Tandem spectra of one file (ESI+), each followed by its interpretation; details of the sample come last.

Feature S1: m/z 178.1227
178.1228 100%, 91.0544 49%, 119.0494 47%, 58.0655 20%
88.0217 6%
The ion is C11H16NO+. RT 19.4 min.
Chance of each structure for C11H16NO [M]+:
- (3-formylphenyl)methyl-trimethylazanium, C[N+](C)(C)Cc1cccc(C=O)c1 0.34
- (2-formylphenyl)methyl-trimethylazanium, C[N+](C)(C)Cc1ccccc1C=O 0.27
- trimethyl(phenacyl)azanium, C[N+](C)(C)CC(=O)c1ccccc1 0.16
- (4-formylphenyl)methyl-trimethylazanium, C[N+](C)(C)Cc1ccc(C=O)cc1 0.04
- not listed 0.19
Assigned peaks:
- 58.0655 C3H8N+
- 91.0544 C7H7+
- 119.0494 C8H7O+
- 178.1228 C11H16NO+ (precursor)

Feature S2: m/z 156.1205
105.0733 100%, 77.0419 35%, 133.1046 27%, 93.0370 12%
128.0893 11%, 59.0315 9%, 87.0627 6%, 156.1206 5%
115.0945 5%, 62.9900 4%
Not annotated. RT 19.5 min.

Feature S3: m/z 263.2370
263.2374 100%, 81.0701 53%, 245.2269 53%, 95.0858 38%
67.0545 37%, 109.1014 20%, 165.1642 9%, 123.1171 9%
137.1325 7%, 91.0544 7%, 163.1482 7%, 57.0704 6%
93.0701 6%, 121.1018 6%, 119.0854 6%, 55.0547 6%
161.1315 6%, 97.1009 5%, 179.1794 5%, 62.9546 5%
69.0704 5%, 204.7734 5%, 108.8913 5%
The ion is C18H31O+. RT 19.5 min.
Assigned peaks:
- 55.0547 C4H7+
- 57.0704 C4H9+
- 67.0545 C5H7+
- 69.0704 C5H9+
- 81.0701 C6H9+
- 91.0544 C7H7+
- 93.0701 C7H9+
- 95.0858 C7H11+
- 97.1009 C7H13+
- 109.1014 C8H13+
- 119.0854 C9H11+
- 121.1018 C9H13+
- 123.1171 C9H15+
- 137.1325 C10H17+
- 163.1482 C12H19+
- 165.1642 C12H21+
- 179.1794 C13H23+
- 245.2269 C18H29+
- 263.2374 C18H31O+ (precursor)

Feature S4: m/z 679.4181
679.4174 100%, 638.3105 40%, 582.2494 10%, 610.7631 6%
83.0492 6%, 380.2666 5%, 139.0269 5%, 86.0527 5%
No confident match or formula. RT 19.5 min.

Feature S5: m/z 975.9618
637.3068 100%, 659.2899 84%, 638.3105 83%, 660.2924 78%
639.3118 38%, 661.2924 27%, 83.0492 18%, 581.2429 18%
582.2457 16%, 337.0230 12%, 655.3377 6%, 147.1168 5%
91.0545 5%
Not annotated. RT 19.5 min.

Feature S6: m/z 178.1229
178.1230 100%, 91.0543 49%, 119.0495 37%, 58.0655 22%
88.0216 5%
The ion is C11H16NO+. RT 19.6 min.
Chance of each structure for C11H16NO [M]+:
- (3-formylphenyl)methyl-trimethylazanium, C[N+](C)(C)Cc1cccc(C=O)c1 0.34
- (2-formylphenyl)methyl-trimethylazanium, C[N+](C)(C)Cc1ccccc1C=O 0.27
- trimethyl(phenacyl)azanium, C[N+](C)(C)CC(=O)c1ccccc1 0.16
- (4-formylphenyl)methyl-trimethylazanium, C[N+](C)(C)Cc1ccc(C=O)cc1 0.04
- not listed 0.19
Assigned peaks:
- 58.0655 C3H8N+
- 91.0543 C7H7+
- 119.0495 C8H7O+
- 178.1230 C11H16NO+ (precursor)

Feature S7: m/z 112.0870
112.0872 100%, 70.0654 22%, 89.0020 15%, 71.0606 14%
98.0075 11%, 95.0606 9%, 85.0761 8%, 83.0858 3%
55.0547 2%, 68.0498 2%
The ion is C5H10N3+. Likely class: Azoles. RT 19.7 min.
Assigned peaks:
- 55.0547 C4H7+
- 68.0498 C4H6N+
- 70.0654 C4H8N+
- 71.0606 C3H7N2+
- 85.0761 C4H9N2+
- 95.0606 C5H7N2+
- 112.0872 C5H10N3+ (precursor)

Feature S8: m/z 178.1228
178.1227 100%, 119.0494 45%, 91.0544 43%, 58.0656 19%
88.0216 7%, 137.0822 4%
The ion is C11H16NO+. RT 19.7 min.
Chance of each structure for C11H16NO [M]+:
- trimethyl(phenacyl)azanium, C[N+](C)(C)CC(=O)c1ccccc1 0.45
- (4-formylphenyl)methyl-trimethylazanium, C[N+](C)(C)Cc1ccc(C=O)cc1 0.07
- trimethyl-(2-oxo-1-phenylethyl)azanium, C[N+](C)(C)C(C=O)c1ccccc1 0.04
- not listed 0.44
Assigned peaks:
- 58.0656 C3H8N+
- 91.0544 C7H7+
- 119.0494 C8H7O+
- 178.1227 C11H16NO+ (precursor)

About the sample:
Species: Camellia sinensis
Acquired on: Thermo Q-Exactive Focus
Study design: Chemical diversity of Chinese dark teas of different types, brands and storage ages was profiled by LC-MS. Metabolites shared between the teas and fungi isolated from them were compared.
Sample: factory: Guangxi Hezhou Tianzhou Tea Industry Co. Ltd; treatment: Hezhou rice pudding tea; material: dark tea leaves; time: 1 years storage
Project: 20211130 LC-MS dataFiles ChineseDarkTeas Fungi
Tags: Chinese dark teas, fungi
MassIVE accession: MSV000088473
